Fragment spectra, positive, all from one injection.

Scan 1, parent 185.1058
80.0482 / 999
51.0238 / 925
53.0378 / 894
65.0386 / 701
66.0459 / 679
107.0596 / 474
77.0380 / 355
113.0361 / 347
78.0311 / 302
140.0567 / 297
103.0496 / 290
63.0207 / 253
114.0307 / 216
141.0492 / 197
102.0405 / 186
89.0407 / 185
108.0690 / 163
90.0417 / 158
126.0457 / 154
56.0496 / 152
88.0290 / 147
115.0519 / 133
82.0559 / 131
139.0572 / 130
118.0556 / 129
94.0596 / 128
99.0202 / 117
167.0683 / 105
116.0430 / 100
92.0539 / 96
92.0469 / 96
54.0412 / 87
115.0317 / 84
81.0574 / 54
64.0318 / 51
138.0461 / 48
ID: C12H13N2+; most likely C12H12N2 as [M+H]+. No structure assigned. Elutes at 114 s.
Fragment ions: m/z 107.0596 C6H7N2+ loss of C6H6; m/z 80.0482 C5H6N+; m/z 77.0380 C6H5+; m/z 65.0386 C5H5+; m/z 56.0496 C3H6N+; m/z 53.0378 C4H5+; m/z 51.0238 C4H3+

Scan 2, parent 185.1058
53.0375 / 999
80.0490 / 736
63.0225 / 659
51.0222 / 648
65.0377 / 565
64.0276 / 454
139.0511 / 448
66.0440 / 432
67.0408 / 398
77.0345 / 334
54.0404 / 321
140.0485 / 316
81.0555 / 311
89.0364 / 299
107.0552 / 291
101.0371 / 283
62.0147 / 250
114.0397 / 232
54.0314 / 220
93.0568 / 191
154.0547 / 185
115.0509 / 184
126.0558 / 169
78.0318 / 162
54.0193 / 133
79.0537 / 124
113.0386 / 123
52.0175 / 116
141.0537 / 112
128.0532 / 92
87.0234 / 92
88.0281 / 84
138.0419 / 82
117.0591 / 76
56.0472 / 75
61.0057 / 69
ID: C12H13N2+; most likely C12H12N2 as [M+H]+. No structure assigned. Elutes at 113 s.
Fragment ions: m/z 140.0485 C10H6N+ loss of C2H7N; m/z 113.0386 C9H5+ loss of C3H8N2; m/z 101.0371 C8H5+ loss of C4H8N2; m/z 80.0490 C5H6N+; m/z 79.0537 C6H7+; m/z 65.0377 C5H5+; m/z 63.0225 C5H3+; m/z 53.0375 C4H5+; m/z 52.0175 C3H2N+; m/z 51.0222 C4H3+

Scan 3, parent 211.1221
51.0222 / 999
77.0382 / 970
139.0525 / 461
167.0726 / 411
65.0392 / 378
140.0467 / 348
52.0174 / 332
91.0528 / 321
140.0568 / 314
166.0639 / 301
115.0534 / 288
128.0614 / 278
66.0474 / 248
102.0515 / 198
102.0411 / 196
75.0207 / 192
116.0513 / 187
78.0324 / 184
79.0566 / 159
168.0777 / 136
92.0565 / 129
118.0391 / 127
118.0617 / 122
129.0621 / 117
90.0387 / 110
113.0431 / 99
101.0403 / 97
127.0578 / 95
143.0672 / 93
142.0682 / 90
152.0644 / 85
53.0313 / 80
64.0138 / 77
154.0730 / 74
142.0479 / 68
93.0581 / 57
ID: C14H15N2+; most likely C14H14N2 as [M+H]+. No structure assigned. Elutes at 112 s.
Fragment ions: m/z 166.0639 C12H8N+ loss of C2H7N; m/z 139.0525 C11H7+ loss of C3H8N2; m/z 115.0534 C9H7+ loss of C5H8N2; m/z 91.0528 C7H7+; m/z 78.0324 C5H4N+; m/z 77.0382 C6H5+; m/z 65.0392 C5H5+; m/z 52.0174 C3H2N+; m/z 51.0222 C4H3+

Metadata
Organism: Antarctic bacteria
Mass spectrometer: Agilent QTOF
Medium: M2
Dataset: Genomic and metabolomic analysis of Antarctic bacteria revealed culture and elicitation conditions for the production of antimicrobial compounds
Keywords: Metabolome, Antarctic, Bacteria
Repository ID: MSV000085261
